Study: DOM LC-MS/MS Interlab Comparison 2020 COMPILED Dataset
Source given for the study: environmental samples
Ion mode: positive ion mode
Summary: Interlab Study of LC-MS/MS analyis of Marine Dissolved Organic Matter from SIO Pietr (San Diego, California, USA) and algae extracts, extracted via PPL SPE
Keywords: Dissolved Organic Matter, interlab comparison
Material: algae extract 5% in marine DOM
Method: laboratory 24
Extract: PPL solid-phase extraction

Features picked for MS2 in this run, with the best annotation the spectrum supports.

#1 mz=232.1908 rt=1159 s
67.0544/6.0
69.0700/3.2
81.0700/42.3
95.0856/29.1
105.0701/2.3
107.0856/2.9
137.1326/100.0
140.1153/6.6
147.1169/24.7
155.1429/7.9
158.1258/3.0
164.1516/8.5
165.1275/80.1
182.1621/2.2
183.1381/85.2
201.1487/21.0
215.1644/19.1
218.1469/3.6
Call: Ion formula C12H26NO3+; adduct and structure open. Class: Fatty Acyls. (p = 1.00).
Annotated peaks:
- 215.1644 C12H23O3+ loss of NH3
- 201.1487 C11H21O3+ loss of CH5N
- 183.1381 C11H19O2+ loss of CH7NO
- 165.1275 C11H17O+ loss of CH9NO2
- 155.1429 C10H19O+ loss of C2H7NO2
- 147.1169 C11H15+ loss of CH11NO3
- 137.1326 C10H17+ loss of C2H9NO3
- 95.0856 C7H11+ loss of C5H15NO3
- 81.0700 C6H9+ loss of C6H17NO3
- 67.0544 C5H7+ loss of C7H19NO3

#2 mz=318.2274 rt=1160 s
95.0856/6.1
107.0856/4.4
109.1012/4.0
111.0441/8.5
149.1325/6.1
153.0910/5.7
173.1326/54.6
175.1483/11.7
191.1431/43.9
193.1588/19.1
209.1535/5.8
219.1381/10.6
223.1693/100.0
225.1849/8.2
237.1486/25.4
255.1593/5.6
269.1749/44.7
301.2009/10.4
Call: Ion formula C16H32NO5+; adduct and structure open. (p = 1.00).
Annotated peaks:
- 301.2009 C16H29O5+ loss of NH3
- 269.1749 C15H25O4+ loss of CH7NO
- 255.1593 C14H23O4+ loss of C2H9NO
- 237.1486 C14H21O3+ loss of C2H11NO2
- 225.1849 C14H25O2+ loss of C2H7NO3
- 223.1693 C14H23O2+ loss of C2H9NO3
- 219.1381 C14H19O2+ loss of C2H13NO3
- 209.1535 C13H21O2+ loss of C3H11NO3
- 193.1588 C13H21O+ loss of C3H11NO4
- 191.1431 C13H19O+ loss of C3H13NO4
- 175.1483 C13H19+ loss of C3H13NO5
- 173.1326 C13H17+ loss of C3H15NO5
- 153.0910 C9H13O2+ loss of C7H19NO3
- 149.1325 C11H17+ loss of C5H15NO5
- 111.0441 C6H7O2+
- 109.1012 C8H13+
- 107.0856 C8H11+
- 95.0856 C7H11+

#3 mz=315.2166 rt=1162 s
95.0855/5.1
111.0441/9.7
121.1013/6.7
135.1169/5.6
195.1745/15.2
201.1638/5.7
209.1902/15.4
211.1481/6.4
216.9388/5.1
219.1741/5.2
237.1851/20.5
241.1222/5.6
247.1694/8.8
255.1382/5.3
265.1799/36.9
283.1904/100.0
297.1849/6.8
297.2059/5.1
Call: C17H31O5+; most likely C17H30O5 as [M+H]+. No structure assigned. (p = 0.98).
Annotated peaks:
- 297.2059 C17H29O4+ loss of H2O
- 283.1904 C16H27O4+ loss of CH4O
- 265.1799 C16H25O3+ loss of CH6O2
- 247.1694 C16H23O2+ loss of CH8O3
- 237.1851 C15H25O2+ loss of C2H6O3
- 219.1741 C15H23O+ loss of C2H8O4
- 211.1481 C16H19+ loss of CH12O5
- 209.1902 C14H25O+ loss of C3H6O4
- 201.1638 C15H21+ loss of C2H10O5
- 195.1745 C13H23O+ loss of C4H8O4
- 135.1169 C10H15+ loss of C7H16O5
- 121.1013 C9H13+ loss of C8H18O5
- 111.0441 C6H7O2+
- 95.0855 C7H11+

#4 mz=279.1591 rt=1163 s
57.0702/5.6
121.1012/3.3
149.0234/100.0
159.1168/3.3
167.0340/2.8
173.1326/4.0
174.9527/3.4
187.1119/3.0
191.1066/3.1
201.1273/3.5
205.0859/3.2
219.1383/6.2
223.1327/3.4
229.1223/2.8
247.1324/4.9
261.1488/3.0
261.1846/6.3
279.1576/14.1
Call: Ion formula C16H23O4+; adduct and structure open. Class: Benzene and substituted derivatives. May be an in-source fragment. (p = 1.00).
Annotated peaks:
- 279.1576 C16H23O4+ precursor
- 247.1324 C15H19O3+ loss of CH4O
- 219.1383 C14H19O2+ loss of C2H4O2
- 149.0234 C8H5O3+ loss of C8H18O
- 57.0702 C4H9+

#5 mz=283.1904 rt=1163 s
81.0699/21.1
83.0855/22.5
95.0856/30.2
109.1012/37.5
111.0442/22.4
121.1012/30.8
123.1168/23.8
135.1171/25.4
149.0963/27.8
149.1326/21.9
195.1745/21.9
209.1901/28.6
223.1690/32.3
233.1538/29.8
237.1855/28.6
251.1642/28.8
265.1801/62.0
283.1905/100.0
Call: Ion formula C16H27O4+; adduct and structure open. (p = 0.92).
Annotated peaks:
- 283.1905 C16H27O4+ precursor
- 265.1801 C16H25O3+ loss of H2O
- 251.1642 C15H23O3+ loss of CH4O
- 237.1855 C15H25O2+ loss of CH2O2
- 233.1538 C15H21O2+ loss of CH6O2
- 223.1690 C14H23O2+ loss of C2H4O2
- 209.1901 C14H25O+ loss of C2H2O3
- 195.1745 C13H23O+ loss of C3H4O3
- 149.1326 C11H17+ loss of C5H10O4
- 149.0963 C10H13O+ loss of C6H14O3
- 135.1171 C10H15+ loss of C6H12O4
- 123.1168 C9H15+ loss of C7H12O4
- 121.1012 C9H13+ loss of C7H14O4
- 111.0442 C6H7O2+ loss of C10H20O2
- 109.1012 C8H13+ loss of C8H14O4
- 95.0856 C7H11+ loss of C9H16O4
- 83.0855 C6H11+
- 81.0699 C6H9+

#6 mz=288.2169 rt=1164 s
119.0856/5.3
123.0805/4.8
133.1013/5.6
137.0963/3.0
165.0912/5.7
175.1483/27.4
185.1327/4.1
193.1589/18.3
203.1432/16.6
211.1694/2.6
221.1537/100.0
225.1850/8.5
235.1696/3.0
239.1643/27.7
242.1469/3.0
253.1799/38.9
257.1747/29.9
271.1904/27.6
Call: Ion formula C15H30NO4+; adduct and structure open. (p = 1.00).
Annotated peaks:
- 271.1904 C15H27O4+ loss of NH3
- 257.1747 C14H25O4+ loss of CH5N
- 253.1799 C15H25O3+ loss of H2O + NH3
- 239.1643 C14H23O3+ loss of CH7NO
- 225.1850 C14H25O2+ loss of CH5NO2
- 221.1537 C14H21O2+ loss of CH9NO2
- 203.1432 C14H19O+ loss of CH11NO3
- 193.1589 C13H21O+ loss of C2H9NO3
- 185.1327 C14H17+ loss of CH13NO4
- 175.1483 C13H19+ loss of C2H11NO4
- 133.1013 C10H13+ loss of C5H17NO4
- 123.0805 C8H11O+ loss of C7H19NO3
- 119.0856 C9H11+ loss of C6H19NO4

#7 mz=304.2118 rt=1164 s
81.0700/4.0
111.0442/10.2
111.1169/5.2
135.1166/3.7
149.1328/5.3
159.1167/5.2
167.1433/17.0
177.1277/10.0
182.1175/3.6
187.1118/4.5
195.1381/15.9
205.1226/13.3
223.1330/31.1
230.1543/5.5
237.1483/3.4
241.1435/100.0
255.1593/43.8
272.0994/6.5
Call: Ion formula C15H30NO5+; adduct and structure open. (p = 1.00).
Annotated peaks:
- 255.1593 C14H23O4+ loss of CH7NO
- 241.1435 C13H21O4+ loss of C2H9NO
- 223.1330 C13H19O3+ loss of C2H11NO2
- 205.1226 C13H17O2+ loss of C2H13NO3
- 195.1381 C12H19O2+ loss of C3H11NO3
- 187.1118 C13H15O+ loss of C2H15NO4
- 177.1277 C12H17O+ loss of C3H13NO4
- 167.1433 C11H19O+ loss of C4H11NO4
- 159.1167 C12H15+ loss of C3H15NO5
- 149.1328 C11H17+ loss of C4H13NO5
- 111.1169 C8H15+ loss of C7H15NO5
- 111.0442 C6H7O2+ loss of C9H23NO3
- 81.0700 C6H9+

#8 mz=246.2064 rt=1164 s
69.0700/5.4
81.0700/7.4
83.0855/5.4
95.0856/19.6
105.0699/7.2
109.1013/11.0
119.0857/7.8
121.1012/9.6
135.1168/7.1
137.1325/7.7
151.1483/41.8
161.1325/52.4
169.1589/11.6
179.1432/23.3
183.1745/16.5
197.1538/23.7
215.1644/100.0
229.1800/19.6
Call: Ion formula C13H28NO3+; adduct and structure open. (p = 1.00).
Annotated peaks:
- 229.1800 C13H25O3+ loss of NH3
- 215.1644 C12H23O3+ loss of CH5N
- 197.1538 C12H21O2+ loss of CH7NO
- 183.1745 C12H23O+ loss of CH5NO2
- 179.1432 C12H19O+ loss of CH9NO2
- 169.1589 C11H21O+ loss of C2H7NO2
- 161.1325 C12H17+ loss of CH11NO3
- 151.1483 C11H19+ loss of C2H9NO3
- 137.1325 C10H17+ loss of C3H11NO3
- 135.1168 C10H15+ loss of C3H13NO3
- 121.1012 C9H13+ loss of C4H15NO3
- 119.0857 C9H11+ loss of C4H17NO3
- 109.1013 C8H13+ loss of C5H15NO3
- 105.0699 C8H9+ loss of C5H19NO3
- 95.0856 C7H11+ loss of C6H17NO3
- 83.0855 C6H11+ loss of C7H17NO3
- 81.0700 C6H9+ loss of C7H19NO3
- 69.0700 C5H9+ loss of C8H19NO3

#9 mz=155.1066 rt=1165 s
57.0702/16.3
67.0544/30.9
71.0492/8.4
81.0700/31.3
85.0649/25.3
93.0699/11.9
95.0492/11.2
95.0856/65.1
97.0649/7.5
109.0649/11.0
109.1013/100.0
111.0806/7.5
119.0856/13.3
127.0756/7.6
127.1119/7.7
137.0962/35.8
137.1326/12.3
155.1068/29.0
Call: C9H15O2+; most likely C9H14O2 as [M+H]+. No structure assigned. (p = 0.82).
Chance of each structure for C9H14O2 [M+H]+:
- 5-pent-1-enyloxolan-2-one, CCCC=CC1CCC(=O)O1 (0.18)
- something else (0.82)
Annotated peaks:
- 155.1068 C9H15O2+ precursor
- 137.0962 C9H13O+ loss of H2O
- 127.1119 C8H15O+ loss of CO
- 127.0756 C7H11O2+ loss of C2H4
- 119.0856 C9H11+ loss of 2 H2O
- 111.0806 C7H11O+ loss of C2H4O
- 109.1013 C8H13+ loss of CH2O2
- 109.0649 C7H9O+ loss of C2H6O
- 97.0649 C6H9O+ loss of C3H6O
- 95.0856 C7H11+ loss of C2H4O2
- 95.0492 C6H7O+ loss of C3H8O
- 93.0699 C7H9+ loss of C2H6O2
- 85.0649 C5H9O+ loss of C4H6O
- 81.0700 C6H9+ loss of C3H6O2
- 71.0492 C4H7O+ loss of C5H8O
- 67.0544 C5H7+ loss of C4H8O2
- 57.0702 C4H9+ loss of C5H6O2

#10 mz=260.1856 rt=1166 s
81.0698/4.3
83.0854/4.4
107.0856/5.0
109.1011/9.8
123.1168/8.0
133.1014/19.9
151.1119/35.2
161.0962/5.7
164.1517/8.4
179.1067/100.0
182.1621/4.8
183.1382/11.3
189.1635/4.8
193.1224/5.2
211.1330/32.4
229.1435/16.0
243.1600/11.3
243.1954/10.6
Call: Ion formula C13H26NO4+; adduct and structure open. Class: Fatty Acyls. (p = 1.00).
Annotated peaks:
- 243.1600 C13H23O4+ loss of NH3
- 229.1435 C12H21O4+ loss of CH5N
- 211.1330 C12H19O3+ loss of CH7NO
- 193.1224 C12H17O2+ loss of CH9NO2
- 183.1382 C11H19O2+ loss of C2H7NO2
- 179.1067 C11H15O2+ loss of C2H11NO2
- 161.0962 C11H13O+ loss of C2H13NO3
- 151.1119 C10H15O+ loss of C3H11NO3
- 133.1014 C10H13+ loss of C3H13NO4
- 123.1168 C9H15+ loss of C4H11NO4
- 109.1011 C8H13+ loss of C5H13NO4
- 107.0856 C8H11+ loss of C5H15NO4
- 83.0854 C6H11+ loss of C7H15NO4
- 81.0698 C6H9+ loss of C7H17NO4

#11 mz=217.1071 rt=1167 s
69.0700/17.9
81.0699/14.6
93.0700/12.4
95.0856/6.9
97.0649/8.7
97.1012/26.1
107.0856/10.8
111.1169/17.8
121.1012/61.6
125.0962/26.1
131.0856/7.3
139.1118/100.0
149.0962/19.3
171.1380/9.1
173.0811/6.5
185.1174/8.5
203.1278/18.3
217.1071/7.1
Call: Ion formula probably C10H17O5+. (p = 0.72).
Annotated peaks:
- 217.1071 C10H17O5+ precursor
- 173.0811 C8H13O4+ loss of C2H4O
- 139.1118 C9H15O+ loss of CH2O4
- 125.0962 C8H13O+ loss of C2H4O4
- 121.1012 C9H13+ loss of CH4O5
- 111.1169 C8H15+ loss of C2H2O5
- 107.0856 C8H11+ loss of C2H6O5
- 97.1012 C7H13+ loss of C3H4O5
- 97.0649 C6H9O+ loss of C4H8O4
- 95.0856 C7H11+ loss of C3H6O5
- 93.0700 C7H9+ loss of C3H8O5
- 81.0699 C6H9+ loss of C4H8O5
- 69.0700 C5H9+ loss of C5H8O5

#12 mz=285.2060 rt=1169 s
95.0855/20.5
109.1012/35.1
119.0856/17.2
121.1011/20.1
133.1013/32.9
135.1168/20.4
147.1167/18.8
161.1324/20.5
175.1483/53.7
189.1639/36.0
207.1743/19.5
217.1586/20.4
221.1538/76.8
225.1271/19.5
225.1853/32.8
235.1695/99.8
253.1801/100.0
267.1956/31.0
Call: C16H29O4+; most likely C16H28O4 as [M+H]+. No structure assigned. (p = 0.84).
Annotated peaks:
- 267.1956 C16H27O3+ loss of H2O
- 253.1801 C15H25O3+ loss of CH4O
- 235.1695 C15H23O2+ loss of CH6O2
- 225.1853 C14H25O2+ loss of C2H4O2
- 221.1538 C14H21O2+ loss of C2H8O2
- 217.1586 C15H21O+ loss of CH8O3
- 207.1743 C14H23O+ loss of C2H6O3
- 189.1639 C14H21+ loss of C2H8O4
- 175.1483 C13H19+ loss of C3H10O4
- 147.1167 C11H15+ loss of C5H14O4
- 135.1168 C10H15+ loss of C6H14O4
- 133.1013 C10H13+ loss of C6H16O4
- 121.1011 C9H13+ loss of C7H16O4
- 119.0856 C9H11+ loss of C7H18O4
- 109.1012 C8H13+ loss of C8H16O4
- 95.0855 C7H11+ loss of C9H18O4

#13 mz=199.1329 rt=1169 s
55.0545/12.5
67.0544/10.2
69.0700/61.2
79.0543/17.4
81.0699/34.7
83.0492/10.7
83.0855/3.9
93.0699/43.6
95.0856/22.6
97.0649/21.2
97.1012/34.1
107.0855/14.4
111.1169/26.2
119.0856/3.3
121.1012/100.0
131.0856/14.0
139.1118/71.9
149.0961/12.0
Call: Ion formula C11H19O3+; adduct and structure open. (p = 1.00).
Annotated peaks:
- 149.0961 C10H13O+ loss of CH6O2
- 139.1118 C9H15O+ loss of C2H4O2
- 131.0856 C10H11+ loss of CH8O3
- 121.1012 C9H13+ loss of C2H6O3
- 111.1169 C8H15+ loss of C3H4O3
- 107.0855 C8H11+ loss of C3H8O3
- 97.1012 C7H13+ loss of C4H6O3
- 97.0649 C6H9O+ loss of C5H10O2
- 95.0856 C7H11+ loss of C4H8O3
- 93.0699 C7H9+ loss of C4H10O3
- 83.0492 C5H7O+ loss of C6H12O2
- 81.0699 C6H9+ loss of C5H10O3
- 79.0543 C6H7+ loss of C5H12O3
- 69.0700 C5H9+ loss of C6H10O3
- 67.0544 C5H7+ loss of C6H12O3
- 55.0545 C4H7+ loss of C7H12O3

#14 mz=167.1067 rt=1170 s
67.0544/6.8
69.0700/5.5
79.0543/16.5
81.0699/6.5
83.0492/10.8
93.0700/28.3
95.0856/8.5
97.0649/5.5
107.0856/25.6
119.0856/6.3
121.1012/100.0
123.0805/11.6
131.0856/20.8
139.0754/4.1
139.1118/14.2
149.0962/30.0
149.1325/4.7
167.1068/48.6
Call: Ion formula C10H15O2+; adduct and structure open. (p = 1.00).
Annotated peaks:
- 167.1068 C10H15O2+ precursor
- 149.0962 C10H13O+ loss of H2O
- 139.1118 C9H15O+ loss of CO
- 139.0754 C8H11O2+ loss of C2H4
- 131.0856 C10H11+ loss of 2 H2O
- 123.0805 C8H11O+ loss of C2H4O
- 121.1012 C9H13+ loss of CH2O2
- 119.0856 C9H11+ loss of CH4O2
- 107.0856 C8H11+ loss of C2H4O2
- 97.0649 C6H9O+ loss of C4H6O
- 95.0856 C7H11+ loss of C3H4O2
- 93.0700 C7H9+ loss of C3H6O2
- 83.0492 C5H7O+ loss of C5H8O
- 81.0699 C6H9+ loss of C4H6O2
- 79.0543 C6H7+ loss of C4H8O2
- 69.0700 C5H9+ loss of C5H6O2
- 67.0544 C5H7+ loss of C5H8O2

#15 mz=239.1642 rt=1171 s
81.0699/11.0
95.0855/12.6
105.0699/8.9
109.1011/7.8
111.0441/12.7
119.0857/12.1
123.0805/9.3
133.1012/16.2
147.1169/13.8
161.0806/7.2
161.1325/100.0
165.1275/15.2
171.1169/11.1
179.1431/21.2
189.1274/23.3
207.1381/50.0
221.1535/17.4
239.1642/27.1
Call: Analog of Methyl jasmonate (CCC=CCC1C(=O)CCC1CC(=O)OC); mass difference +14.0157, +CH2. Formula C14H22O3, [M+H]+. The scaffold is a hypothesis.
Annotated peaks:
- 239.1642 C14H23O3+ precursor
- 221.1535 C14H21O2+ loss of H2O
- 207.1381 C13H19O2+ loss of CH4O
- 189.1274 C13H17O+ loss of CH6O2
- 179.1431 C12H19O+ loss of C2H4O2
- 165.1275 C11H17O+ loss of C3H6O2
- 161.1325 C12H17+ loss of C2H6O3
- 147.1169 C11H15+ loss of C3H8O3
- 133.1012 C10H13+ loss of C4H10O3
- 123.0805 C8H11O+ loss of C6H12O2
- 119.0857 C9H11+ loss of C5H12O3
- 109.1011 C8H13+ loss of C6H10O3
- 105.0699 C8H9+ loss of C6H14O3
- 95.0855 C7H11+ loss of C7H12O3
- 81.0699 C6H9+ loss of C8H14O3

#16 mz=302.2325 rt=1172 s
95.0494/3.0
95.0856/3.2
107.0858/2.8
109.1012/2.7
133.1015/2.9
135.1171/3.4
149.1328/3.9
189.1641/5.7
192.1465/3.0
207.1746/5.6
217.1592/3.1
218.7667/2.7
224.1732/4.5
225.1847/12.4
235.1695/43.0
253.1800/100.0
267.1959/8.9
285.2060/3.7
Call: Ion formula C16H32NO4+; adduct and structure open. (p = 1.00).
Annotated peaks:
- 267.1959 C16H27O3+ loss of H2O + NH3
- 253.1800 C15H25O3+ loss of CH7NO
- 235.1695 C15H23O2+ loss of CH9NO2
- 225.1847 C14H25O2+ loss of C2H7NO2
- 207.1746 C14H23O+ loss of C2H9NO3
- 189.1641 C14H21+ loss of C2H11NO4

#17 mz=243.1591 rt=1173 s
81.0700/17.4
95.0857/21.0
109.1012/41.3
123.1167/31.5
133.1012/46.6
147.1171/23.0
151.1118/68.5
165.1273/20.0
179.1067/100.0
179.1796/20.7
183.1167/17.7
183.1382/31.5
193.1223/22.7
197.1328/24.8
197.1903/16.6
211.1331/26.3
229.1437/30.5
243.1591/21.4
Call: C13H23O4+; most likely C13H22O4 as [M+H]+. No structure assigned. (p = 0.98).
Chance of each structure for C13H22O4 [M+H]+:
- dimethyl undec-3-enedioate, COC(=O)CC=CCCCCCCC(=O)OC (0.11)
- something else (0.89)
Annotated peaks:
- 243.1591 C13H23O4+ precursor
- 229.1437 C12H21O4+ loss of CH2
- 211.1331 C12H19O3+ loss of CH4O
- 193.1223 C12H17O2+ loss of CH6O2
- 183.1382 C11H19O2+ loss of C2H4O2
- 179.1067 C11H15O2+ loss of C2H8O2
- 165.1273 C11H17O+ loss of C2H6O3
- 151.1118 C10H15O+ loss of C3H8O3
- 147.1171 C11H15+ loss of C2H8O4
- 133.1012 C10H13+ loss of C3H10O4
- 123.1167 C9H15+ loss of C4H8O4
- 109.1012 C8H13+ loss of C5H10O4
- 95.0857 C7H11+ loss of C6H12O4
- 81.0700 C6H9+ loss of C7H14O4

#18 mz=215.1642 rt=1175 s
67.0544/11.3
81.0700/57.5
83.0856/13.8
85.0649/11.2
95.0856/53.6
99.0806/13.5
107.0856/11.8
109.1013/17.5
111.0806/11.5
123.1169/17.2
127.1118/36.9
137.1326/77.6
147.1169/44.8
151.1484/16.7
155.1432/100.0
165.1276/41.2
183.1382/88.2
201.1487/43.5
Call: Ion formula C12H23O3+; adduct and structure open. (p = 1.00).
Annotated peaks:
- 201.1487 C11H21O3+ loss of CH2
- 183.1382 C11H19O2+ loss of CH4O
- 165.1276 C11H17O+ loss of CH6O2
- 155.1432 C10H19O+ loss of C2H4O2
- 151.1484 C11H19+ loss of CH2O2 + H2O
- 147.1169 C11H15+ loss of CH8O3
- 137.1326 C10H17+ loss of C2H6O3
- 127.1118 C8H15O+ loss of C4H8O2
- 123.1169 C9H15+ loss of C3H8O3
- 111.0806 C7H11O+ loss of C5H12O2
- 109.1013 C8H13+ loss of C4H10O3
- 107.0856 C8H11+ loss of C4H12O3
- 99.0806 C6H11O+ loss of C6H12O2
- 95.0856 C7H11+ loss of C5H12O3
- 85.0649 C5H9O+ loss of C7H14O2
- 83.0856 C6H11+ loss of C6H12O3
- 81.0700 C6H9+ loss of C6H14O3
- 67.0544 C5H7+ loss of C7H16O3

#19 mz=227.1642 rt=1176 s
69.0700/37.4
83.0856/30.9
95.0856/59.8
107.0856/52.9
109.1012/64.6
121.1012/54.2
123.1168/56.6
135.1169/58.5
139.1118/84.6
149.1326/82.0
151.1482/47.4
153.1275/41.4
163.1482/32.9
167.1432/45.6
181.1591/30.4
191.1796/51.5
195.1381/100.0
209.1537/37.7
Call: Ion formula C13H23O3+; adduct and structure open. May be an in-source fragment. (p = 1.00).
Annotated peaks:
- 209.1537 C13H21O2+ loss of H2O
- 195.1381 C12H19O2+ loss of CH4O
- 181.1591 C12H21O+ loss of CH2O2
- 167.1432 C11H19O+ loss of C2H4O2
- 163.1482 C12H19+ loss of CH2O2 + H2O
- 153.1275 C10H17O+ loss of C3H6O2
- 151.1482 C11H19+ loss of C2H4O3
- 149.1326 C11H17+ loss of C2H6O3
- 139.1118 C9H15O+ loss of C4H8O2
- 135.1169 C10H15+ loss of C3H8O3
- 123.1168 C9H15+ loss of C4H8O3
- 121.1012 C9H13+ loss of C4H10O3
- 109.1012 C8H13+ loss of C5H10O3
- 107.0856 C8H11+ loss of C5H12O3
- 95.0856 C7H11+ loss of C6H12O3
- 83.0856 C6H11+ loss of C7H12O3
- 69.0700 C5H9+ loss of C8H14O3

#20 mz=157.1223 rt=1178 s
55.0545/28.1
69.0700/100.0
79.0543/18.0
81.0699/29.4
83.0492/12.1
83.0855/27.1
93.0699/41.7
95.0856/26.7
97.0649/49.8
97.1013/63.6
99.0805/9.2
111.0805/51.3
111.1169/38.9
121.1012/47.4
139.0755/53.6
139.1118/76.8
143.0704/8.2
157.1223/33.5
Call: Ion formula C9H17O2+; adduct and structure open. Class: Lactones. (p = 1.00).
Annotated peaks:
- 157.1223 C9H17O2+ precursor
- 139.1118 C9H15O+ loss of H2O
- 121.1012 C9H13+ loss of 2 H2O
- 111.1169 C8H15+ loss of CH2O2
- 111.0805 C7H11O+ loss of C2H6O
- 99.0805 C6H11O+ loss of C3H6O
- 97.1013 C7H13+ loss of C2H4O2
- 97.0649 C6H9O+ loss of C3H8O
- 95.0856 C7H11+ loss of C2H6O2
- 93.0699 C7H9+ loss of C2H8O2
- 83.0855 C6H11+ loss of C3H6O2
- 83.0492 C5H7O+ loss of C4H10O
- 81.0699 C6H9+ loss of C3H8O2
- 79.0543 C6H7+ loss of C3H10O2
- 69.0700 C5H9+ loss of C4H8O2
- 55.0545 C4H7+ loss of C5H10O2

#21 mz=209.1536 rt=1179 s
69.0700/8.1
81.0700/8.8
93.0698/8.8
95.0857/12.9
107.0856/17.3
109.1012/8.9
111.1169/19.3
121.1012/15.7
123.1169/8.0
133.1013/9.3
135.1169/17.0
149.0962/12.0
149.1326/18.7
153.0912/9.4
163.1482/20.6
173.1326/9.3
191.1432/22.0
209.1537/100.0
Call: Ion formula C13H21O2+; adduct and structure open. (p = 1.00).
Annotated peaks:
- 209.1537 C13H21O2+ precursor
- 191.1432 C13H19O+ loss of H2O
- 173.1326 C13H17+ loss of 2 H2O
- 163.1482 C12H19+ loss of CH2O2
- 153.0912 C9H13O2+ loss of C4H8
- 149.1326 C11H17+ loss of C2H4O2
- 149.0962 C10H13O+ loss of C3H8O
- 135.1169 C10H15+ loss of C3H6O2
- 133.1013 C10H13+ loss of C3H8O2
- 123.1169 C9H15+ loss of C4H6O2
- 121.1012 C9H13+ loss of C4H8O2
- 111.1169 C8H15+ loss of C5H6O2
- 109.1012 C8H13+ loss of C5H8O2
- 107.0856 C8H11+ loss of C5H10O2
- 95.0857 C7H11+ loss of C6H10O2
- 93.0698 C7H9+ loss of C6H12O2
- 81.0700 C6H9+ loss of C7H12O2
- 69.0700 C5H9+ loss of C8H12O2

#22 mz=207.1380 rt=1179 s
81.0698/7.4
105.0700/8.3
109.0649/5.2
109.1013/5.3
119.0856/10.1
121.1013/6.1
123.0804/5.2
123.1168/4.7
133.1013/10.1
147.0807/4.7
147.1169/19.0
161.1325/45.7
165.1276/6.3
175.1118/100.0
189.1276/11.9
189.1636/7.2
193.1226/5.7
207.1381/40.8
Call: Ion formula C13H19O2+; adduct and structure open. (p = 1.00).
Annotated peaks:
- 207.1381 C13H19O2+ precursor
- 193.1226 C12H17O2+ loss of CH2
- 189.1276 C13H17O+ loss of H2O
- 175.1118 C12H15O+ loss of CH4O
- 165.1276 C11H17O+ loss of C2H2O
- 161.1325 C12H17+ loss of CH2O2
- 147.1169 C11H15+ loss of C2H4O2
- 147.0807 C10H11O+ loss of C3H8O
- 133.1013 C10H13+ loss of C3H6O2
- 123.1168 C9H15+ loss of C4H4O2
- 123.0804 C8H11O+ loss of C5H8O
- 121.1013 C9H13+ loss of C4H6O2
- 119.0856 C9H11+ loss of C4H8O2
- 109.1013 C8H13+ loss of C5H6O2
- 109.0649 C7H9O+ loss of C6H10O
- 105.0700 C8H9+ loss of C5H10O2
- 81.0698 C6H9+ loss of C7H10O2

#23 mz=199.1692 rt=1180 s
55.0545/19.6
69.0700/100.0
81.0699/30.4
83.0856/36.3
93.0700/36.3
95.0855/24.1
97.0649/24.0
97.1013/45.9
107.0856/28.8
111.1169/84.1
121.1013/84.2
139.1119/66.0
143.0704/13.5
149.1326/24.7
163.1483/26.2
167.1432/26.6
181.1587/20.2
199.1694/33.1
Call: C12H23O2+; most likely C12H22O2 as [M+H]+. No structure assigned. (p = 0.85).
Chance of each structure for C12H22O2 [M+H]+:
- Allyl nonanoate, C=CCOC(=O)CCCCCCCC (0.11)
- 5-Dodecanolide, CCCCCCCC1CCCC(=O)O1 (0.04)
- something else (0.85)
Annotated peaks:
- 199.1694 C12H23O2+ precursor
- 181.1587 C12H21O+ loss of H2O
- 167.1432 C11H19O+ loss of CH4O
- 163.1483 C12H19+ loss of 2 H2O
- 149.1326 C11H17+ loss of CH6O2
- 139.1119 C9H15O+ loss of C3H8O
- 121.1013 C9H13+ loss of C3H10O2
- 111.1169 C8H15+ loss of C4H8O2
- 107.0856 C8H11+ loss of C4H12O2
- 97.1013 C7H13+ loss of C5H10O2
- 97.0649 C6H9O+ loss of C6H14O
- 95.0855 C7H11+ loss of C5H12O2
- 93.0700 C7H9+ loss of C5H14O2
- 83.0856 C6H11+ loss of C6H12O2
- 81.0699 C6H9+ loss of C6H14O2
- 69.0700 C5H9+ loss of C7H14O2
- 55.0545 C4H7+ loss of C8H16O2

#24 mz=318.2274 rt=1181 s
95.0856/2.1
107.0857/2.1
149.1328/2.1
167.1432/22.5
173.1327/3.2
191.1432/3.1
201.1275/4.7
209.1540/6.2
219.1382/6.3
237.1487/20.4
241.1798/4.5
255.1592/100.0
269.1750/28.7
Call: Ion formula C16H32NO5+; adduct and structure open. (p = 1.00).
Annotated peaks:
- 269.1750 C15H25O4+ loss of CH7NO
- 255.1592 C14H23O4+ loss of C2H9NO
- 241.1798 C14H25O3+ loss of C2H7NO2
- 237.1487 C14H21O3+ loss of C2H11NO2
- 219.1382 C14H19O2+ loss of C2H13NO3
- 209.1540 C13H21O2+ loss of C3H11NO3
- 201.1275 C14H17O+ loss of C2H15NO4
- 167.1432 C11H19O+ loss of C5H13NO4

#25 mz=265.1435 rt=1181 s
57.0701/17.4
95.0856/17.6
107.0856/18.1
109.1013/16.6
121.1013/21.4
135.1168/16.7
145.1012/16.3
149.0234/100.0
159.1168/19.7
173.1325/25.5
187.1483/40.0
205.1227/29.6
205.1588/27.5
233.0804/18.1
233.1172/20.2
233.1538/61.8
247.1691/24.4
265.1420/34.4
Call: Ion formula C15H21O4+; adduct and structure open. (p = 1.00).
Annotated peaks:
- 265.1420 C15H21O4+ precursor
- 233.1172 C14H17O3+ loss of CH4O
- 205.1227 C13H17O2+ loss of C2H4O2
- 187.1483 C14H19+ loss of CH2O4
- 173.1325 C13H17+ loss of C2H4O4
- 159.1168 C12H15+ loss of C3H6O4
- 149.0234 C8H5O3+ loss of C7H16O
- 145.1012 C11H13+ loss of C4H8O4
- 135.1168 C10H15+ loss of C5H6O4
- 121.1013 C9H13+ loss of C6H8O4
- 109.1013 C8H13+ loss of C7H8O4
- 107.0856 C8H11+ loss of C7H10O4
- 95.0856 C7H11+ loss of C8H10O4
- 57.0701 C4H9+

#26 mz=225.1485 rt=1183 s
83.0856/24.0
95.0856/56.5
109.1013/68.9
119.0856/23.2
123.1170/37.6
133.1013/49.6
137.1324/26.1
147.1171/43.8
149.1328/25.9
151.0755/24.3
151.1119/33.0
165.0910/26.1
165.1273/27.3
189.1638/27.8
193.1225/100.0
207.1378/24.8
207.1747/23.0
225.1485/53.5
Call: Ion formula C13H21O3+; adduct and structure open. (p = 1.00).
Annotated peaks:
- 225.1485 C13H21O3+ precursor
- 207.1378 C13H19O2+ loss of H2O
- 193.1225 C12H17O2+ loss of CH4O
- 165.1273 C11H17O+ loss of C2H4O2
- 165.0910 C10H13O2+ loss of C3H8O
- 151.1119 C10H15O+ loss of C3H6O2
- 151.0755 C9H11O2+ loss of C4H10O
- 149.1328 C11H17+ loss of C2H4O3
- 147.1171 C11H15+ loss of C2H6O3
- 137.1324 C10H17+ loss of C3H4O3
- 133.1013 C10H13+ loss of C3H8O3
- 123.1170 C9H15+ loss of C4H6O3
- 119.0856 C9H11+ loss of C4H10O3
- 109.1013 C8H13+ loss of C5H8O3
- 95.0856 C7H11+ loss of C6H10O3
- 83.0856 C6H11+ loss of C7H10O3

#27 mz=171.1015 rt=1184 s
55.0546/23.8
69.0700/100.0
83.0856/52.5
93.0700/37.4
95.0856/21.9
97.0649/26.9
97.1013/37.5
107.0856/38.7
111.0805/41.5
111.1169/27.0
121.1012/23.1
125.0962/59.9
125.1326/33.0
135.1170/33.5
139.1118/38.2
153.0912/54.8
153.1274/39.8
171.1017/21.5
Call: C9H15O3+; most likely C9H14O3 as [M+H]+. No structure assigned. (p = 0.94).
Chance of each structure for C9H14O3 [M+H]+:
- 4-hydroxybut-2-enyl 2-methylbut-2-enoate, CC=C(C)C(=O)OCC=CCO (0.09)
- [(Z)-hex-2-enyl] 2-oxopropanoate, CCCC=CCOC(=O)C(C)=O (0.04)
- something else (0.87)
Annotated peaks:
- 171.1017 C9H15O3+ precursor
- 153.0912 C9H13O2+ loss of H2O
- 125.0962 C8H13O+ loss of CH2O2
- 111.0805 C7H11O+ loss of C2H4O2
- 107.0856 C8H11+ loss of CH2O2 + H2O
- 97.1013 C7H13+ loss of C2H2O3
- 97.0649 C6H9O+ loss of C3H6O2
- 95.0856 C7H11+ loss of C2H4O3
- 93.0700 C7H9+ loss of C2H6O3
- 83.0856 C6H11+ loss of C3H4O3
- 69.0700 C5H9+ loss of C4H6O3
- 55.0546 C4H7+ loss of C5H8O3

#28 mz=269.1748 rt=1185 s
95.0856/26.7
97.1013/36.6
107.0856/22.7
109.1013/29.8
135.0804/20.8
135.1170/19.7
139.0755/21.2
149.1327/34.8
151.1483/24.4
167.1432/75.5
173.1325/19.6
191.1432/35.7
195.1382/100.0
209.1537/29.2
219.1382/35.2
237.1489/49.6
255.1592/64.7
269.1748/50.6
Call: Ion formula C15H25O4+; adduct and structure open. May be an in-source fragment. (p = 1.00).
Annotated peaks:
- 269.1748 C15H25O4+ precursor
- 255.1592 C14H23O4+ loss of CH2
- 237.1489 C14H21O3+ loss of CH4O
- 219.1382 C14H19O2+ loss of CH6O2
- 209.1537 C13H21O2+ loss of C2H4O2
- 195.1382 C12H19O2+ loss of C3H6O2
- 191.1432 C13H19O+ loss of C2H6O3
- 173.1325 C13H17+ loss of C2H8O4
- 167.1432 C11H19O+ loss of C4H6O3
- 151.1483 C11H19+ loss of C4H6O4
- 149.1327 C11H17+ loss of C4H8O4
- 139.0755 C8H11O2+ loss of C7H14O2
- 135.1170 C10H15+ loss of C5H10O4
- 135.0804 C9H11O+ loss of C6H14O3
- 109.1013 C8H13+ loss of C7H12O4
- 107.0856 C8H11+ loss of C7H14O4
- 97.1013 C7H13+ loss of C8H12O4
- 95.0856 C7H11+ loss of C8H14O4

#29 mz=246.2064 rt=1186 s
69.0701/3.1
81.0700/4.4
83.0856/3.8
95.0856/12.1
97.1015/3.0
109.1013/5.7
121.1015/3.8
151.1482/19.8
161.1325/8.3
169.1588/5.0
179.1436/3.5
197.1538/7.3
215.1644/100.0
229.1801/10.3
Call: Ion formula C13H28NO3+; adduct and structure open. (p = 1.00).
Annotated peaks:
- 229.1801 C13H25O3+ loss of NH3
- 215.1644 C12H23O3+ loss of CH5N
- 197.1538 C12H21O2+ loss of CH7NO
- 169.1588 C11H21O+ loss of C2H7NO2
- 161.1325 C12H17+ loss of CH11NO3
- 151.1482 C11H19+ loss of C2H9NO3
- 109.1013 C8H13+ loss of C5H15NO3
- 95.0856 C7H11+ loss of C6H17NO3
- 81.0700 C6H9+ loss of C7H19NO3
